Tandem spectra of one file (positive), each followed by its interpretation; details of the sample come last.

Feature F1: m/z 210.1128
(55.055,217) = C4H7+
(59.050,33)
(83.049,75) = C5H7O+
(87.044,45) = C4H7O2+
(101.060,423) = C5H9O2+
(110.060,1000) = C6H8NO+
(111.063,69)
(126.055,39)
(210.113,608) = precursor
Result: Composition C11H16NO3+; not identified further. (p = 0.99). tR 0.3 min.

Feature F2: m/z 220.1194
(56.050,18) = C3H6N+
(72.081,86) = C4H10N+
(74.060,47) = C3H8NO+
(83.049,42) = C5H7O+
(86.097,120)
(104.053,29)
(111.044,29)
(125.024,23)
(136.062,23) = C5H6N5+ (loss of C5H8O)
(138.055,15)
(148.062,167) = C6H6N5+ (loss of C4H8O)
(160.062,36) = C7H6N5+ (loss of C3H8O)
(202.109,55) = C10H12N5+ (loss of H2O)
(220.119,1000) = precursor
Result: Composition C10H14N5O+; not identified further. Likely class: Imidazopyrimidines. (p = 0.98). tR 0.3 min.

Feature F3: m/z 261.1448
(69.070,42) = C5H9+
(84.081,130) = C5H10N+
(86.097,1000) = C5H12N+
(87.100,55)
(129.102,42) = C6H13N2O+
(130.050,51) = C5H8NO3+
(148.061,183) = C5H10NO4+
(244.118,52)
(261.144,96) = precursor
Result: [M+H]+ of Leu-Glu (C11H20N2O5); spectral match. OC(=O)C(CCC(=O)O)NC(=O)C(N)CC(C)C Stereochemistry is not determined. tR 0.4 min.

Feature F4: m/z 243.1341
(55.055,128) = C4H7+
(70.065,159) = C4H8N+
(81.045,106) = C4H5N2+
(84.081,110) = C5H10N+
(100.076,153) = C5H10NO+
(101.060,284) = C5H9O2+
(116.071,239) = C5H10NO2+
(125.071,387) = C6H9N2O+
(180.052,154)
(181.097,173) = C9H13N2O2+ (loss of C2H6O2)
(207.113,206) = C11H15N2O2+ (loss of 2 H2O)
(225.123,907) = C11H17N2O3+ (loss of H2O)
(227.103,123) = C10H15N2O4+ (loss of CH4)
(243.134,1000) = precursor
Result: Ion C11H19N2O4+, likely [M+H]+ of C11H18N2O4; structure open. Likely class: Carboxylic acids and derivatives. (p = 0.91). tR 0.4 min.

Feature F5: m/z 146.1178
(60.081,231) = C3H10N+ (loss of C4H6O2)
(84.045,1000) = C4H6NO+ (loss of C3H10O)
(84.081,809) = C5H10N+ (loss of C2H6O2)
(86.060,220) = C4H8NO+ (loss of C3H8O)
(87.044,447) = C4H7O2+ (loss of C3H9N)
(88.039,79) = C3H6NO2+ (loss of C4H10)
(100.112,128) = C6H14N+ (loss of CH2O2)
(101.060,88) = C5H9O2+ (loss of C2H7N)
(102.055,253) = C4H8NO2+ (loss of C3H8)
(128.071,63)
(128.107,68) = C7H14NO+ (loss of H2O)
(130.050,521)
(130.087,379) = C6H12NO2+ (loss of CH4)
(146.118,737) = precursor
Result: Composition C7H16NO2+; not identified further. (p = 0.99). tR 0.4 min.

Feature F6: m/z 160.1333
(55.055,90) = C4H7+
(60.081,265) = C3H10N+
(70.065,40) = C4H8N+ (loss of C4H10O2)
(83.049,38) = C5H7O+ (loss of C3H11NO)
(98.060,43) = C5H8NO+ (loss of C3H10O)
(100.039,79)
(100.076,101) = C5H10NO+ (loss of C3H8O)
(101.060,374) = C5H9O2+ (loss of C3H9N)
(113.964,57)
(114.128,147) = C7H16N+ (loss of CH2O2)
(128.034,32)
(133.035,79)
(142.087,74)
(160.133,1000) = precursor
Result: Composition C8H18NO2+; not identified further. (p = 0.99). tR 0.5 min.

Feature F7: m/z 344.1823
(70.065,373) = C4H8N+
(72.081,882) = C4H10N+
(86.097,479) = C5H12N+
(102.055,128) = C4H8NO2+
(116.071,1000) = C5H10NO2+
(118.086,174) = C5H12NO2+
(120.081,210) = C8H10N+
(166.086,168) = C9H12NO2+
(181.097,124) = C9H13N2O2+
(185.165,340) = C10H21N2O+
(201.124,386) = C9H17N2O3+
(213.160,141) = C11H21N2O2+
(229.118,268) = C10H17N2O4+
(255.109,147)
Result: Ion C15H26N3O6+, likely [M+H]+ of C15H25N3O6; structure open. (p = 0.94). tR 0.6 min.
Possible structures for C15H25N3O6 [M+H]+ (probability): 38% Val-Glu-Pro, CC(C)C(N)C(=O)NC(CCC(=O)O)C(=O)N1CCCC1C(=O)O | 11% Glu-Val-Pro, CC(C)C(NC(=O)C(N)CCC(=O)O)C(=O)N1CCCC1C(=O)O | 51% none of these

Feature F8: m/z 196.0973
(55.055,34) = C4H7+
(59.050,35) = C3H7O+
(81.034,20)
(89.060,168) = C4H9O2+
(96.044,657) = C5H6NO+
(97.048,40)
(101.060,55) = C5H9O2+ (loss of C5H5NO)
(133.086,42)
(178.086,36) = C10H12NO2+ (loss of H2O)
(196.097,1000) = precursor
Result: Composition C10H14NO3+; not identified further. Possibly formed in the source. (p = 0.99). tR 0.6 min.

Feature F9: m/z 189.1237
(72.081,65) = C4H10N+
(75.056,81) = C2H7N2O+
(86.097,1000) = C5H12N+
(87.100,57)
(117.055,57) = C5H9O3+ (loss of C3H8N2)
(126.092,48) = C7H12NO+ (loss of CH5NO2)
(129.103,55) = C6H13N2O+ (loss of C2H4O2)
(132.102,681) = C6H14NO2+ (loss of C2H3NO)
(133.106,50)
(143.118,577) = C7H15N2O+ (loss of CH2O2)
(144.102,50) = C7H14NO2+ (loss of CH3NO)
(144.121,51)
(153.055,56)
(189.123,37) = precursor
Result: Composition C8H17N2O3+; not identified further. (p = 1.00). tR 0.7 min.

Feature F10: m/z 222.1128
(58.066,259) = C3H8N+
(91.054,106) = C7H7+
(101.060,81) = C5H9O2+
(108.045,103) = C6H6NO+
(119.049,271) = C8H7O+
(120.081,132) = C8H10N+
(135.044,76) = C8H7O2+ (loss of C4H9NO)
(141.091,166) = C8H13O2+ (loss of C4H3NO)
(163.039,65) = C9H7O3+ (loss of C3H9N)
(165.055,80) = C9H9O3+ (loss of C3H7N)
(176.107,141) = C11H14NO+ (loss of CH2O2)
(178.123,304) = C11H16NO+ (loss of CO2)
(205.072,78)
(222.113,1000) = precursor
Result: Composition C12H16NO3+; not identified further. (p = 0.98). tR 0.8 min.

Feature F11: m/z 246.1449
(86.097,1000) = C5H12N+
(87.055,229) = C3H7N2O+
(87.100,48)
(100.076,46)
(104.053,46)
(115.050,219) = C4H7N2O2+
(116.071,92) = C5H10NO2+
(132.102,705) = C6H14NO2+
(133.105,48)
(143.118,145) = C7H15N2O+
(189.124,154) = C8H17N2O3+ (loss of C2H3NO)
(201.124,62) = C9H17N2O3+ (loss of CH3NO)
(228.123,31)
(246.148,40) = precursor
Result: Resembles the [M+H]+ spectrum of H-Gly-Gly-Pro-OH (NCC(=O)NCC(=O)N1CCCC1C(=O)O, m/z 230.1135); the precursor differs by +CH4. Likely C10H19N3O4, observed as [M+H]+. The formula is firmer than the structure. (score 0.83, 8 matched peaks). tR 0.8 min.

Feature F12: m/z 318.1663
(84.045,188) = C4H6NO+
(86.097,636) = C5H12N+
(96.044,107) = C5H6NO+
(102.055,285) = C4H8NO2+
(116.071,86) = C5H10NO2+
(124.040,274) = C6H6NO2+
(132.102,460) = C6H14NO2+
(141.066,918) = C6H9N2O2+
(159.077,1000) = C6H11N2O3+
(187.072,650) = C7H11N2O4+
(197.129,99) = C10H17N2O2+
(211.087,210)
(243.134,121) = C11H19N2O4+ (loss of C2H5NO2)
(301.118,354)
Result: Ion C13H24N3O6+, likely [M+H]+ of C13H23N3O6; structure open. (p = 0.99). tR 0.8 min.
Possible structures for C13H23N3O6 [M+H]+ (probability): 10% Gly-Glu-Ile, CCC(C)C(NC(=O)C(CCC(=O)O)NC(=O)CN)C(=O)O | 9% Gly-Glu-Leu, CC(C)CC(NC(=O)C(CCC(=O)O)NC(=O)CN)C(=O)O | 81% none of these

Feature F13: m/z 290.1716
(70.066,746) = C4H8N+
(74.060,224) = C3H8NO+
(81.034,449) = C5H5O+
(86.060,386) = C4H8NO+
(86.097,686) = C5H12N+
(100.076,197) = C5H10NO+
(111.044,142) = C6H7O2+
(113.071,301) = C5H9N2O+
(131.082,1000) = C5H11N2O2+
(132.102,434) = C6H14NO2+
(137.060,195) = C8H9O2+
(159.077,636) = C6H11N2O3+
(272.160,191) = C12H22N3O4+ (loss of H2O)
(274.129,153)
Result: Ion C12H24N3O5+, likely [M+H]+ of C12H23N3O5; structure open. (p = 0.95). tR 0.8 min.

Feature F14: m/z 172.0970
(55.018,204) = C3H3O+
(55.055,217) = C4H7+
(72.045,215) = C3H6NO+
(81.070,142) = C6H9+ (loss of C2H5NO3)
(82.065,161) = C5H8N+ (loss of C3H6O3)
(98.097,905) = C6H12N+ (loss of C2H2O3)
(100.112,145) = C6H14N+ (loss of C2O3)
(101.060,311) = C5H9O2+ (loss of C3H5NO)
(126.092,1000) = C7H12NO+ (loss of CH2O2)
(132.048,229)
(136.076,141) = C8H10NO+ (loss of 2 H2O)
(137.060,284) = C8H9O2+ (loss of H2O + NH3)
(154.086,553) = C8H12NO2+ (loss of H2O)
(172.097,904) = precursor
Result: Composition C8H14NO3+; not identified further. (p = 0.99). tR 0.9 min.

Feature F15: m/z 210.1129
(87.044,169) = C4H7O2+
(96.044,948) = C5H6NO+
(105.034,243) = C7H5O+
(107.049,192) = C7H7O+
(110.060,115) = C6H8NO+
(149.060,429) = C9H9O2+ (loss of C2H7NO)
(164.071,170) = C9H10NO2+ (loss of C2H6O)
(164.107,129) = C10H14NO+ (loss of CH2O2)
(166.087,104) = C9H12NO2+ (loss of C2H4O)
(168.102,171) = C9H14NO2+ (loss of C2H2O)
(192.102,286) = C11H14NO2+ (loss of H2O)
(194.045,92)
(194.093,316)
(210.113,1000) = precursor
Result: Composition C11H16NO3+; not identified further. (p = 0.99). tR 1.1 min.

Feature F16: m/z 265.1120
(122.072,1000) = C6H8N3+
(123.075,58)
(144.048,255) = C6H10NOS+
(166.087,32)
(219.149,30)
Result: Composition C12H17N4OS+; not identified further. Likely class: Diazines. (p = 1.00). tR 1.2 min.

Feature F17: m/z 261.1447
(84.045,357) = C4H6NO+
(86.060,37) = C4H8NO+
(86.097,1000) = C5H12N+
(87.100,67)
(130.050,154) = C5H8NO3+
(132.102,780) = C6H14NO2+
(133.106,45)
(142.050,34) = C6H8NO3+
(198.113,174) = C10H16NO3+ (loss of CH5NO2)
(244.118,150) = C11H18NO5+ (loss of NH3)
(261.145,166) = precursor
Result: Putatively gamma-Glutamylleucine (C11H20N2O5, [M+H]+): CC(C)CC(N=C(O)CCC(N)C(=O)O)C(=O)O Regioisomers cannot be ruled out by MS2. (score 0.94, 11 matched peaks). tR 1.3 min.

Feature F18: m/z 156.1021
(55.055,86) = C4H7+
(57.034,491) = C3H5O+ (loss of C5H9NO)
(69.070,205) = C5H9+ (loss of C3H5NO2)
(79.054,175) = C6H7+ (loss of C2H7NO2)
(93.070,610) = C7H9+ (loss of CH5NO2)
(95.086,233) = C7H11+ (loss of CH3NO2)
(97.065,1000) = C6H9O+ (loss of C2H5NO)
(106.992,216)
(111.081,535) = C7H11O+ (loss of CH3NO)
(121.065,137) = C8H9O+ (loss of H2O + NH3)
(125.003,224)
(138.092,147) = C8H12NO+ (loss of H2O)
(139.076,576) = C8H11O2+ (loss of NH3)
(156.102,853) = precursor
Result: Composition C8H14NO2+; not identified further. (p = 0.98). tR 1.3 min.

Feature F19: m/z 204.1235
(86.096,139)
(109.065,306) = C7H9O+ (loss of C2H9NO3)
(123.081,325) = C8H11O+ (loss of CH7NO3)
(126.092,349)
(132.102,182)
(133.065,113) = C9H9O+ (loss of H9NO3)
(141.091,145) = C8H13O2+ (loss of CH5NO2)
(146.060,609)
(151.076,633) = C9H11O2+ (loss of 2 H2O + NH3)
(158.118,149) = C8H16NO2+ (loss of CH2O2)
(169.086,1000) = C9H13O3+ (loss of H2O + NH3)
(186.113,123) = C9H16NO3+ (loss of H2O)
(187.097,136) = C9H15O4+ (loss of NH3)
(188.071,867)
Result: Composition C9H18NO4+; not identified further. (p = 1.00). tR 1.4 min.

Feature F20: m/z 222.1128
(58.066,420) = C3H8N+
(91.054,177) = C7H7+
(93.070,71) = C7H9+
(101.060,72) = C5H9O2+
(119.049,421) = C8H7O+
(122.097,73) = C8H12N+
(135.045,125) = C8H7O2+ (loss of C4H9NO)
(136.076,448) = C8H10NO+ (loss of C4H6O2)
(163.039,131) = C9H7O3+ (loss of C3H9N)
(165.055,189) = C9H9O3+ (loss of C3H7N)
(178.087,161) = C10H12NO2+ (loss of C2H4O)
(178.123,427) = C11H16NO+ (loss of CO2)
(182.082,113) = C9H12NO3+ (loss of C3H4)
(222.113,1000) = precursor
Result: Composition C12H16NO3+; not identified further. (p = 1.00). tR 1.4 min.

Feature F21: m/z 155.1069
(69.070,243) = C5H9+ (loss of C4H6O2)
(71.049,160) = C4H7O+ (loss of C5H8O)
(81.070,178) = C6H9+ (loss of C3H6O2)
(93.070,167) = C7H9+ (loss of C2H6O2)
(95.049,248) = C6H7O+ (loss of C3H8O)
(95.086,457) = C7H11+ (loss of C2H4O2)
(97.065,1000) = C6H9O+ (loss of C3H6O)
(99.044,432) = C5H7O2+ (loss of C4H8)
(109.065,238) = C7H9O+ (loss of C2H6O)
(111.081,200) = C7H11O+ (loss of C2H4O)
(127.076,345) = C7H11O2+ (loss of C2H4)
(137.060,244)
(137.096,157) = C9H13O+ (loss of H2O)
(155.107,804) = precursor
Result: Composition C9H15O2+; not identified further. (p = 1.00). tR 1.4 min.

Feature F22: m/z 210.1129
(59.050,31) = C3H7O+
(69.070,67) = C5H9+
(73.065,33) = C4H9O+
(96.044,746) = C5H6NO+
(97.048,29)
(105.034,67) = C7H5O+
(109.076,34)
(122.072,36)
(147.092,47)
(149.060,112) = C9H9O2+ (loss of C2H7NO)
(210.113,1000) = precursor
Result: Composition C11H16NO3+; not identified further. (p = 0.96). tR 1.5 min.
Possible structures for C11H15NO3 [M+H]+ (probability): 21% N,N-bis(2-hydroxyethyl)benzamide, O=C(c1ccccc1)N(CCO)CCO | 79% none of these

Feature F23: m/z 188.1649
(55.055,107) = C4H7+
(83.049,58) = C5H7O+
(88.112,186) = C5H14N+
(100.076,200) = C5H10NO+ (loss of C5H12O)
(101.060,330) = C5H9O2+ (loss of C5H13N)
(109.065,38)
(111.081,35) = C7H11O+ (loss of C3H11NO)
(120.081,36)
(127.076,46)
(137.060,182)
(155.070,107)
(170.154,50) = C10H20NO+ (loss of H2O)
(173.081,200)
(188.165,1000) = precursor
Result: Ion C10H22NO2+, likely [M+H]+ of C10H21NO2; structure open. (p = 0.99). tR 1.6 min.
Possible structures for C10H21NO2 [M+H]+ (probability): 6% 5-(3-methylbutylamino)pentanoic acid, CC(C)CCNCCCCC(=O)O | 4% 5-(pentylamino)pentanoic acid, CCCCCNCCCCC(=O)O | 90% none of these

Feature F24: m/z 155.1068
(67.055,226) = C5H7+ (loss of C4H8O2)
(69.070,192) = C5H9+ (loss of C4H6O2)
(71.049,220) = C4H7O+ (loss of C5H8O)
(81.070,427) = C6H9+ (loss of C3H6O2)
(85.065,184) = C5H9O+ (loss of C4H6O)
(93.070,199) = C7H9+ (loss of C2H6O2)
(95.049,272) = C6H7O+ (loss of C3H8O)
(95.086,616) = C7H11+ (loss of C2H4O2)
(97.065,1000) = C6H9O+ (loss of C3H6O)
(99.044,471) = C5H7O2+ (loss of C4H8)
(109.065,370) = C7H9O+ (loss of C2H6O)
(111.044,338) = C6H7O2+ (loss of C3H8)
(113.964,246)
(155.107,768) = precursor
Result: Composition C9H15O2+; not identified further. (p = 1.00). tR 1.6 min.

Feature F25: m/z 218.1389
(99.044,271) = C5H7O2+
(123.081,62) = C8H11O+ (loss of C2H9NO3)
(125.060,35)
(127.076,66) = C7H11O2+ (loss of C3H9NO2)
(137.096,54) = C9H13O+ (loss of CH7NO3)
(141.091,37)
(155.107,124) = C9H15O2+ (loss of CH5NO2)
(165.091,232) = C10H13O2+ (loss of 2 H2O + NH3)
(183.102,1000) = C10H15O3+ (loss of H2O + NH3)
(184.105,113)
Result: Ion C10H20NO4+, likely [M+NH4]+ of C10H16O4; structure open. (p = 0.99). tR 1.7 min.
Possible structures for C10H16O4 [M+NH4]+ (probability): 18% 6,9-dioxo-decanoic acid, CC(=O)CCC(=O)CCCCC(=O)O | 82% none of these

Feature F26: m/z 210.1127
(69.070,35) = C5H9+
(73.029,27) = C3H5O2+
(95.060,18)
(96.044,282) = C5H6NO+
(105.034,72) = C7H5O+
(110.060,21) = C6H8NO+
(137.060,17) = C8H9O2+ (loss of C3H7NO)
(149.060,150) = C9H9O2+ (loss of C2H7NO)
(151.039,18) = C8H7O3+ (loss of C3H9N)
(165.055,41) = C9H9O3+ (loss of C2H7N)
(166.087,18) = C9H12NO2+ (loss of C2H4O)
(182.118,18) = C10H16NO2+ (loss of CO)
(192.102,29) = C11H14NO2+ (loss of H2O)
(210.113,1000) = precursor
Result: Composition C11H16NO3+; not identified further. (p = 0.98). tR 1.7 min.

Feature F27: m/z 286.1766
(70.066,137) = C4H8N+
(75.055,40)
(86.097,104) = C5H12N+
(116.071,1000) = C5H10NO2+
(117.074,68)
(127.087,33) = C6H11N2O+
(143.118,365) = C7H15N2O+
(171.113,41)
Result: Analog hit: H-Ile-Pro-OH | CCC(C)C(N)C(=O)N1CCCC1C(=O)O | [M+H]+ | delta +57.0215 | +C2H3NO. That gives C13H23N3O4 ([M+H]+). Treat the relationship as a lead only. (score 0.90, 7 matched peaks). tR 1.8 min.

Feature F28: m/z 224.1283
(55.055,35) = C4H7+
(58.066,85) = C3H8N+
(60.081,44) = C3H10N+
(79.054,57) = C6H7+
(93.070,183) = C7H9+
(101.060,58) = C5H9O2+
(121.065,105) = C8H9O+
(124.076,191) = C7H10NO+
(152.057,34)
(155.975,44)
(165.055,233) = C9H9O3+ (loss of C3H9N)
(200.973,44)
(207.100,73)
(224.128,1000) = precursor
Result: Composition C12H18NO3+; not identified further. (p = 0.99). tR 1.8 min.

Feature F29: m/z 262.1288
(100.076,188) = C5H10NO+
(101.060,189) = C5H9O2+
(104.053,225)
(126.092,100) = C7H12NO+
(144.102,468) = C7H14NO2+
(156.102,656) = C8H14NO2+
(163.087,99)
(184.097,220) = C9H14NO3+ (loss of C2H6O3)
(202.108,1000) = C9H16NO4+ (loss of C2H4O2)
(216.124,132) = C10H18NO4+ (loss of CH2O2)
(220.118,737) = C9H18NO5+ (loss of C2H2O)
(244.118,113) = C11H18NO5+ (loss of H2O)
(244.133,114)
(262.129,279) = precursor
Result: Ion C11H20NO6+, likely [M+H]+ of C11H19NO6; structure open. (p = 0.96). tR 1.8 min.

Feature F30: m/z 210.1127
(87.044,195) = C4H7O2+
(105.034,387) = C7H5O+
(110.060,208) = C6H8NO+
(123.081,126) = C8H11O+ (loss of C3H5NO2)
(125.071,135)
(149.060,772) = C9H9O2+ (loss of C2H7NO)
(151.039,162) = C8H7O3+ (loss of C3H9N)
(164.107,114) = C10H14NO+ (loss of CH2O2)
(165.102,121)
(167.070,325) = C9H11O3+ (loss of C2H5N)
(192.103,146) = C11H14NO2+ (loss of H2O)
(193.086,104) = C11H13O3+ (loss of NH3)
(193.097,199)
(210.113,1000) = precursor
Result: Composition C11H16NO3+; not identified further. (p = 0.99). tR 1.9 min.

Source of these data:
Sample origin: Homo sapiens
MS platform: Q Exactive
Study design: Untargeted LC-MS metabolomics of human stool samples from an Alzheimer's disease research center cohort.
Material: stool
Data set: U19 Stanford ADRC Samples
MassIVE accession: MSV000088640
